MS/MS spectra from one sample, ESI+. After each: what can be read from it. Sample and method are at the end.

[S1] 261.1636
119.0857 19 C9H11+ loss of C11H10
204.0935 19
205.1020 32 C16H13+ loss of C4H8
206.1094 22
217.1011 33 C17H13+ loss of C3H8
218.1090 33
219.1163 73 C17H15+ loss of C3H6
231.1170 279 C18H15+ loss of C2H6
232.1249 68 C18H16+•
233.1326 28 C18H17+ loss of C2H4
246.1027 31
246.1142 20
246.1400 459 C19H18+•
261.1637 999 C20H21+ (precursor)
Call: Ion formula C20H21+; adduct and structure open. Collision energy 27.5.

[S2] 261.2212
67.0551 158 C5H7+ loss of C13H22O
79.0550 194 C6H7+ loss of C12H22O
81.0706 181 C6H9+ loss of C12H20O
93.0705 262 C7H9+ loss of C11H20O
95.0859 157 C7H11+ loss of C11H18O
107.0859 272 C8H11+ loss of C10H18O
121.1014 223 C9H13+ loss of C9H16O
133.1014 97 C10H13+ loss of C8H16O
135.1169 235 C10H15+ loss of C8H14O
147.1172 107 C11H15+ loss of C7H14O
149.1324 167 C11H17+ loss of C7H12O
163.1481 167 C12H19+ loss of C6H10O
243.2107 270 C18H27+ loss of H2O
261.2212 999 C18H29O+ (precursor)
Call: Ion formula C18H29O+; adduct and structure open. Collision energy 27.5.

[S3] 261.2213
67.0551 213 C5H7+ loss of C13H22O
79.0550 308 C6H7+ loss of C12H22O
81.0706 310 C6H9+ loss of C12H20O
93.0704 433 C7H9+ loss of C11H20O
95.0860 211 C7H11+ loss of C11H18O
105.0701 136 C8H9+ loss of C10H20O
107.0860 354 C8H11+ loss of C10H18O
121.1014 334 C9H13+ loss of C9H16O
135.1168 382 C10H15+ loss of C8H14O
149.1324 244 C11H17+ loss of C7H12O
163.1481 173 C12H19+ loss of C6H10O
243.2107 279 C18H27+ loss of H2O
246.1402 136
261.2211 999 C18H29O+ (precursor)
Call: Ion formula C18H29O+; adduct and structure open. Collision energy 27.5.

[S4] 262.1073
56.0504 106 C3H6N+
74.0606 29
132.0809 298 C9H10N+ loss of C5H6O4
134.0964 39
150.0911 23
178.0862 207 C10H12NO2+ loss of C4H4O2
202.0860 20
220.0968 999 C12H14NO3+ loss of C2H2O
247.1116 53
Call: Ion formula C14H16NO4+; adduct and structure open. Collision energy 27.5.

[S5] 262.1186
148.0754 48 C9H10NO+ loss of C4H6N2O2
175.0865 189 C10H11N2O+ loss of C3H5NO2
199.0870 40 C12H11N2O+ loss of CH5NO2
201.0656 192 C11H9N2O2+ loss of C2H7NO
203.0812 126 C11H11N2O2+ loss of C2H5NO
216.1133 183 C12H14N3O+ loss of CH2O2
219.0766 18
227.0821 15
229.0839 15
232.1076 39 C12H14N3O2+ loss of CH2O
242.0919 33
243.0999 52 C13H13N3O2+•
244.1079 519 C13H14N3O2+ loss of H2O
262.1185 999 C13H16N3O3+ (precursor)
Call: Ion C13H16N3O3+, likely [M+H]+ of C13H15N3O3; structure open. Collision energy 27.5.
Chance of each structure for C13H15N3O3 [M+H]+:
  Cc1c(N)c(O)c2c(CO)c3n(c2c1O)CC1NC31, p=18%
  CC1=C(N)C(=O)c2c(C)c3n(c2C1=O)CC(N)C3O, p=15%
  CC1=C(N)C(=O)c2c(CO)c3n(c2C1=O)CC(N)C3, p=10%
  other, p=57%

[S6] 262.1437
71.0863 426 C5H11+ loss of C10H9NO3
91.0546 154 C7H7+ loss of C8H13NO3
99.0809 212 C6H11O+ loss of C9H9NO2
118.0653 620 C8H8N+ loss of C7H12O3
119.0493 321 C8H7O+ loss of C7H13NO2
136.0757 999 C8H10NO+ loss of C7H10O2
164.0709 31
234.1490 166 C14H20NO2+ loss of CO
262.1434 147 C15H20NO3+ (precursor)
Call: Ion formula C15H20NO3+; adduct and structure open. Collision energy 27.5.
Chance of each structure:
  CCCCCC1=NC(Cc2ccc(O)cc2)C(=O)O1 as [M+H]+ (in silico), p=21%
  2-(hexanoylamino)-3-(4-hydroxyphenyl)propanoic acid, CCCCCC(=O)NC(Cc1ccc(O)cc1)C(=O)O as [M+H-H2O]+, p=10%
  other, p=69%

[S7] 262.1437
89.0164 5
91.0548 6 C7H7+ loss of C8H13NO3
98.0604 25 C5H8NO+ loss of C10H12O2
99.0804 5 C6H11O+ loss of C9H9NO2
118.0650 9 C8H8N+ loss of C7H12O3
136.0755 10 C8H10NO+ loss of C7H10O2
159.1690 5
202.1216 8
203.1312 9 C13H17NO+•
206.0804 12 C11H12NO3+ loss of C4H8
246.1128 11 C14H16NO3+ loss of CH4
247.1203 50 C14H17NO3+•
247.1426 7
262.1435 999 C15H20NO3+ (precursor)
Call: Ion formula C15H20NO3+; adduct and structure open. Collision energy 27.5.

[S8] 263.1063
57.0344 69 C3H5O+
76.0223 232 C2H6NS+ loss of C8H13NO4
84.0814 35
85.0655 182 C5H9O+ loss of C5H10N2O3S
99.0268 46 C5H7S+ loss of C5H12N2O4
116.0167 76 C4H6NOS+ loss of C6H13NO3
117.0371 999 C5H9OS+ loss of C5H10N2O3
125.0419 38
130.0499 65 C5H8NO3+ loss of C5H11NOS
142.0686 50 C7H12NS+ loss of C3H7NO4
144.0114 66 C5H6NO2S+ loss of C5H13NO2
162.0219 198 C5H8NO3S+ loss of C5H11NO
179.0484 102 C5H11N2O3S+ loss of C5H8O
245.0952 316 C10H17N2O3S+ loss of H2O
Call: Ion C10H19N2O4S+, likely [M+H]+ of C10H18N2O4S; structure open. Likely class: Carboxylic acids and derivatives. Collision energy 27.5.

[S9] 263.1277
83.0498 189 C5H7O+ loss of C10H12O3
107.0859 139 C8H11+ loss of C7H8O4
113.0235 392 C5H5O3+ loss of C10H14O
135.0804 280 C9H11O+ loss of C6H8O3
151.1115 244 C10H15O+ loss of C5H4O3
161.0596 197 C10H9O2+ loss of C5H10O2
171.1173 139 C13H15+ loss of C2H4O4
175.1115 227 C12H15O+ loss of C3H4O3
199.1115 330 C14H15O+ loss of CH2O2 + H2O
203.1065 226 C13H15O2+ loss of C2H4O2
217.1222 372 C14H17O2+ loss of CH2O2
227.1064 382 C15H15O2+ loss of 2 H2O
245.1170 903 C15H17O3+ loss of H2O
263.1275 999 C15H19O4+ (precursor)
Call: Ion C15H19O4+, likely [M+H]+ of C15H18O4; structure open. Collision energy 27.5.

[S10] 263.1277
97.0653 90 C6H9O+ loss of C9H10O3
107.0857 112 C8H11+ loss of C7H8O4
135.0805 999 C9H11O+ loss of C6H8O3
159.1166 114 C12H15+ loss of C3H4O4
173.0962 93 C12H13O+ loss of C3H6O3
187.1119 362 C13H15O+ loss of C2H4O3
199.1116 223 C14H15O+ loss of CH2O2 + H2O
203.1065 444 C13H15O2+ loss of C2H4O2
215.1069 213
217.1220 164 C14H17O2+ loss of CH2O2
227.1062 170 C15H15O2+ loss of 2 H2O
233.1162 123
245.1173 434 C15H17O3+ loss of H2O
263.1273 140 C15H19O4+ (precursor)
Call: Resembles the [M+H]+ spectrum of Rupestonic acid (C=C(C(=O)O)C1CCC(C)C2CC(=O)C(C)=C2C1, m/z 249.1485); the precursor differs by +O -H2. 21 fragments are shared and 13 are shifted. So [M+H]+ of C15H18O4. Treat the relationship as a lead only. Collision energy 27.5.

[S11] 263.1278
83.0499 169 C5H7O+ loss of C10H12O3
107.0859 156 C8H11+ loss of C7H8O4
113.0237 450 C5H5O3+ loss of C10H14O
135.0806 248 C9H11O+ loss of C6H8O3
151.1118 239 C10H15O+ loss of C5H4O3
161.0599 307 C10H9O2+ loss of C5H10O2
175.0755 157 C11H11O2+ loss of C4H8O2
175.1113 203 C12H15O+ loss of C3H4O3
199.1116 330 C14H15O+ loss of CH2O2 + H2O
203.1069 268 C13H15O2+ loss of C2H4O2
217.1222 389 C14H17O2+ loss of CH2O2
227.1066 408 C15H15O2+ loss of 2 H2O
245.1172 865 C15H17O3+ loss of H2O
263.1273 999 C15H19O4+ (precursor)
Call: Ion C15H19O4+, likely [M+H]+ of C15H18O4; structure open. Likely class: Prenol lipids. Collision energy 27.5.

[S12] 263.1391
59.0500 47
68.0502 85 C4H6N+ loss of C10H13NO3
86.0608 104 C4H8NO+ loss of C10H11NO2
114.0552 156 C5H8NO2+ loss of C9H11NO
116.0710 44
118.0653 124 C8H8N+ loss of C6H11NO3
120.0809 46
132.0660 325 C5H10NO3+ loss of C9H9N
132.0809 798 C9H10N+ loss of C5H9NO3
144.0808 193 C10H10N+ loss of C4H9NO3
146.0601 869 C9H8NO+ loss of C5H11NO2
188.0706 999 C11H10NO2+ loss of C3H9NO
217.1338 61 C13H17N2O+ loss of CH2O2
263.1389 314 C14H19N2O3+ (precursor)
Call: [M+H]+ of C14H18N2O3; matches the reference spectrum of CC(O)CNC(Cc1c[nH]c2ccccc12)C(=O)O. Could also be CC(CO)NC(Cc1c[nH]c2ccccc12)C(=O)O. Collision energy 27.5.

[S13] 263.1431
193.1018 51 C15H13+ loss of C4H6O
205.1015 59 C16H13+ loss of C3H6O
206.1086 40 C16H14+•
207.1164 35 C16H15+ loss of C3H4O
220.1245 99 C17H16+•
221.0969 30 C16H13O+ loss of C3H6
221.1320 45 C17H17+ loss of C2H2O
230.1092 59 C18H14+•
233.0961 74 C17H13O+ loss of C2H6
234.1041 37 C17H14O+•
235.1482 106 C18H19+ loss of CO
245.1324 99 C19H17+ loss of H2O
248.1195 246 C18H16O+•
263.1429 999 C19H19O+ (precursor)
Call: Ion formula C19H19O+; adduct and structure open. Collision energy 27.5.

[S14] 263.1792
93.0700 44 C7H9+ loss of C13H14
119.0855 28 C9H11+ loss of C11H12
143.0856 60 C11H11+ loss of C9H12
157.1009 47 C12H13+ loss of C8H10
193.1012 47 C15H13+ loss of C5H10
206.1086 27 C16H14+•
207.1171 85 C16H15+ loss of C4H8
220.1250 49 C17H16+•
221.1319 130 C17H17+ loss of C3H6
233.1326 110 C18H17+ loss of C2H6
234.1392 88
235.1477 52 C18H19+ loss of C2H4
248.1559 169 C19H20+•
263.1794 999 C20H23+ (precursor)
Call: Ion formula C20H23+; adduct and structure open. Collision energy 27.5.

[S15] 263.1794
143.0855 25 C11H11+ loss of C9H12
157.1007 59 C12H13+ loss of C8H10
193.1013 68 C15H13+ loss of C5H10
205.1011 25 C16H13+ loss of C4H10
206.1093 79 C16H14+•
207.1170 98 C16H15+ loss of C4H8
219.1164 57 C17H15+ loss of C3H8
220.1247 83 C17H16+•
221.1324 146 C17H17+ loss of C3H6
233.1326 124 C18H17+ loss of C2H6
234.1413 96 C18H18+•
235.1483 73 C18H19+ loss of C2H4
248.1556 177 C19H20+•
263.1792 999 C20H23+ (precursor)
Call: Ion formula C20H23+; adduct and structure open. Collision energy 27.5.

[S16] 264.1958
83.0497 38
88.0762 191 C4H10NO+ loss of C12H16O
119.0856 32
137.0961 39
149.1330 22
177.1273 999 C12H17O+ loss of C4H9NO
264.1957 291 C16H26NO2+ (precursor)
Call: Ion formula C16H26NO2+; adduct and structure open. Collision energy 27.5.

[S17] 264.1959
83.0498 23
88.0763 189 C4H10NO+ loss of C12H16O
119.0856 28
137.0963 39
177.1274 999 C12H17O+ loss of C4H9NO
264.1969 267 C16H26NO2+ (precursor)
Call: Ion C16H26NO2+, likely [M+H]+ of C16H25NO2; structure open. Collision energy 27.5.

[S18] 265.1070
71.0135 240 C3H3O2+ loss of C11H14O3
145.0648 238 C10H9O+ loss of C4H8O4
159.0805 256 C11H11O+ loss of C3H6O4
165.0909 204 C10H13O2+ loss of C4H4O3
169.0648 291 C12H9O+ loss of C2H8O4
171.0443 199 C11H7O2+ loss of C3H10O3
175.0752 999 C11H11O2+ loss of C3H6O3
187.0755 271 C12H11O2+ loss of C2H6O3
189.0919 208 C12H13O2+ loss of C2H4O3
201.0912 404 C13H13O2+ loss of CH2O2 + H2O
203.0698 431 C12H11O3+ loss of C2H6O2
229.0855 241 C14H13O3+ loss of 2 H2O
247.0969 281 C14H15O4+ loss of H2O
265.1069 377 C14H17O5+ (precursor)
Call: Ion formula C14H17O5+; adduct and structure open. Collision energy 27.5.

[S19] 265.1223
117.0701 94 C9H9+ loss of C9H8O2
133.1017 73 C10H13+ loss of C8H4O2
145.1010 77 C11H13+ loss of C7H4O2
181.1013 93 C14H13+ loss of C4H4O2
194.1094 86 C15H14+•
195.1167 109 C15H15+ loss of C3H2O2
209.1328 141 C16H17+ loss of C2O2
219.1168 158 C17H15+ loss of CH2O2
222.1031 133 C16H14O+•
223.1118 115 C16H15O+ loss of C2H2O
223.1469 73
237.1277 145 C17H17O+ loss of CO
247.1113 96 C18H15O+ loss of H2O
265.1223 999 C18H17O2+ (precursor)
Call: Ion formula C18H17O2+; adduct and structure open. Collision energy 27.5.

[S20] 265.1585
105.0704 73 C8H9+ loss of C11H12O
181.1010 81 C14H13+ loss of C5H8O
195.1168 134 C15H15+ loss of C4H6O
207.1169 70 C16H15+ loss of C3H6O
209.0962 68 C15H13O+ loss of C4H8
209.1322 94 C16H17+ loss of C3H4O
221.1324 63 C17H17+ loss of C2H4O
223.1119 103 C16H15O+ loss of C3H6
223.1476 76 C17H19+ loss of C2H2O
232.1240 64 C18H16+•
237.1635 156 C18H21+ loss of CO
247.1481 97 C19H19+ loss of H2O
250.1348 102 C18H18O+•
265.1586 999 C19H21O+ (precursor)
Call: Ion formula C19H21O+; adduct and structure open. Collision energy 27.5.

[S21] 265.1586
181.1013 73 C14H13+ loss of C5H8O
195.1167 150 C15H15+ loss of C4H6O
207.1167 82 C16H15+ loss of C3H6O
209.0962 69 C15H13O+ loss of C4H8
209.1321 94 C16H17+ loss of C3H4O
222.1405 67 C17H18+•
223.1120 146 C16H15O+ loss of C3H6
223.1475 81 C17H19+ loss of C2H2O
232.1243 65 C18H16+•
235.1114 78 C17H15O+ loss of C2H6
237.1638 101 C18H21+ loss of CO
247.1478 104 C19H19+ loss of H2O
250.1348 156 C18H18O+•
265.1587 999 C19H21O+ (precursor)
Call: Ion formula C19H21O+; adduct and structure open. Collision energy 27.5.

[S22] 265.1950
95.0861 147 C7H11+ loss of C13H14
119.0857 139 C9H11+ loss of C11H14
133.1012 328 C10H13+ loss of C10H12
145.1013 193 C11H13+ loss of C9H12
157.1009 96 C12H13+ loss of C8H12
169.1010 81 C13H13+ loss of C7H12
171.1169 92 C13H15+ loss of C7H10
181.1010 98 C14H13+ loss of C6H12
183.1169 79 C14H15+ loss of C6H10
195.1169 189 C15H15+ loss of C5H10
197.1328 85 C15H17+ loss of C5H8
209.1325 302 C16H17+ loss of C4H8
223.1479 219 C17H19+ loss of C3H6
265.1949 999 C20H25+ (precursor)
Call: Ion formula C20H25+; adduct and structure open. Collision energy 27.5.

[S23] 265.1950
95.0860 118 C7H11+ loss of C13H14
119.0858 124 C9H11+ loss of C11H14
133.1013 284 C10H13+ loss of C10H12
145.1010 209 C11H13+ loss of C9H12
157.1012 107 C12H13+ loss of C8H12
169.1012 107 C13H13+ loss of C7H12
171.1169 92 C13H15+ loss of C7H10
181.1013 96 C14H13+ loss of C6H12
183.1164 106 C14H15+ loss of C6H10
195.1171 230 C15H15+ loss of C5H10
197.1323 106 C15H17+ loss of C5H8
209.1324 326 C16H17+ loss of C4H8
223.1481 193 C17H19+ loss of C3H6
265.1949 999 C20H25+ (precursor)
Call: Ion formula C20H25+; adduct and structure open. Collision energy 27.5.

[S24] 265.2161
55.0551 253 C4H7+
67.0551 852 C5H7+ loss of C12H22O2
69.0705 107 C5H9+ loss of C12H20O2
81.0705 999 C6H9+ loss of C11H20O2
83.0498 413 C5H7O+ loss of C12H22O
84.0530 212
93.0702 91 C7H9+ loss of C10H20O2
95.0860 955 C7H11+ loss of C10H18O2
107.0859 106 C8H11+ loss of C9H18O2
109.1015 824 C8H13+ loss of C9H16O2
121.1014 116 C9H13+ loss of C8H16O2
123.1169 314 C9H15+ loss of C8H14O2
135.1169 91 C10H15+ loss of C7H14O2
265.2170 783 C17H29O2+ (precursor)
Call: Ion formula C17H29O2+; adduct and structure open. Collision energy 27.5.

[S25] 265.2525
55.0552 299 C4H7+
57.0708 182 C4H9+
67.0551 368 C5H7+ loss of C13H26O
69.0707 580 C5H9+ loss of C13H24O
81.0705 459 C6H9+ loss of C12H24O
83.0862 480 C6H11+ loss of C12H22O
93.0704 212 C7H9+ loss of C11H24O
95.0860 490 C7H11+ loss of C11H22O
97.1016 325 C7H13+ loss of C11H20O
109.1016 258 C8H13+ loss of C10H20O
121.1014 404 C9H13+ loss of C9H20O
135.1169 375 C10H15+ loss of C8H18O
247.2417 311 C18H31+ loss of H2O
265.2523 999 C18H33O+ (precursor)
Call: Ion C18H33O+, likely [M+H-H2O]+ of C18H34O2; structure open. Collision energy 27.5.

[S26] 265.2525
55.0551 279 C4H7+
67.0551 519 C5H7+ loss of C13H26O
69.0707 854 C5H9+ loss of C13H24O
81.0706 561 C6H9+ loss of C12H24O
83.0862 559 C6H11+ loss of C12H22O
93.0703 257 C7H9+ loss of C11H24O
95.0860 591 C7H11+ loss of C11H22O
97.1017 452 C7H13+ loss of C11H20O
107.0860 239 C8H11+ loss of C10H22O
109.1015 372 C8H13+ loss of C10H20O
121.1013 585 C9H13+ loss of C9H20O
135.1171 389 C10H15+ loss of C8H18O
247.2425 373 C18H31+ loss of H2O
265.2522 999 C18H33O+ (precursor)
Call: Ion C18H33O+, likely [M+H-H2O]+ of C18H34O2; structure open. Likely class: Fatty Acyls. Collision energy 27.5.

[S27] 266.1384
57.0708 478 C4H9+
85.0654 321 C5H9O+ loss of C9H11NO3
91.0548 999 C7H7+ loss of C7H13NO4
102.0917 521 C5H12NO+ loss of C9H8O3
106.0653 100 C7H8N+ loss of C7H12O4
118.0653 55 C8H8N+ loss of C6H12O4
119.0493 228 C8H7O+ loss of C6H13NO3
136.0756 103 C8H10NO+ loss of C6H10O3
147.0442 88 C9H7O2+ loss of C5H13NO2
165.0543 49 C9H9O3+ loss of C5H11NO
182.0811 500 C9H12NO3+ loss of C5H8O
210.1366 22
220.1326 20
266.1369 66 C14H20NO4+ (precursor)
Call: Ion formula C14H20NO4+; adduct and structure open. Collision energy 27.5.

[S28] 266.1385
57.0708 490 C4H9+
85.0655 372 C5H9O+ loss of C9H11NO3
91.0548 999 C7H7+ loss of C7H13NO4
102.0918 537 C5H12NO+ loss of C9H8O3
106.0657 107 C7H8N+ loss of C7H12O4
118.0654 58 C8H8N+ loss of C6H12O4
119.0494 272 C8H7O+ loss of C6H13NO3
136.0760 101 C8H10NO+ loss of C6H10O3
147.0440 86 C9H7O2+ loss of C5H13NO2
165.0544 54 C9H9O3+ loss of C5H11NO
182.0812 471 C9H12NO3+ loss of C5H8O
266.1396 85 C14H20NO4+ (precursor)
Call: Ion formula C14H20NO4+; adduct and structure open. Collision energy 27.5.

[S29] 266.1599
60.0816 29 C3H10N+
65.9033 5
69.0342 20 C4H5O+ loss of C7H19NO5
73.0291 11 C3H5O2+ loss of C8H19NO4
85.0291 39 C4H5O2+ loss of C7H19NO4
87.0447 48 C4H7O2+ loss of C7H17NO4
97.0285 12 C5H5O2+ loss of C6H19NO4
99.0444 22 C5H7O2+ loss of C6H17NO4
104.1074 231 C5H14NO+ loss of C6H10O5
109.0286 9
127.0391 11 C6H7O3+ loss of C5H17NO3
145.0504 7
248.1110 6
266.1596 999 C11H24NO6+ (precursor)
Call: Ion C11H24NO6+, likely [M]+ of C11H24NO6; structure open. Likely class: Organooxygen compounds. Collision energy 27.5.
Chance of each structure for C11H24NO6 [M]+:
  C[N+](C)(C)CCOC1OC(CO)C(O)C(O)C1O, p=49%
  C[N+](C)(C)CCOC1(CO)OC(CO)C(O)C1O (in silico), p=5%
  other, p=46%

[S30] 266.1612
81.0706 31
91.0548 69 C7H7+ loss of C5H13N5O2
109.0288 22
119.0493 179 C8H7O+ loss of C4H13N5O
133.0649 25
134.0966 100 C9H12N+ loss of C3H8N4O2
136.0618 999 C5H6N5+ loss of C7H14O2
147.0441 365 C9H7O2+ loss of C3H13N5
179.0703 245
189.0546 77
221.0808 24
234.1348 242 C11H16N5O+ loss of CH4O
266.1616 461 C12H20N5O2+ (precursor)
Call: Ion C12H20N5O2+, likely [M+H]+ of C12H19N5O2; structure open. Likely class: Imidazopyrimidines. Collision energy 27.5.

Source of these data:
Source given for the study: Taxus wallichiana var. chinensis
Mass spectrometer: Q Exactive
Study: Reference metabolome of Taxus wallichiana var. chinensis, several tissues, redundant spectra removed
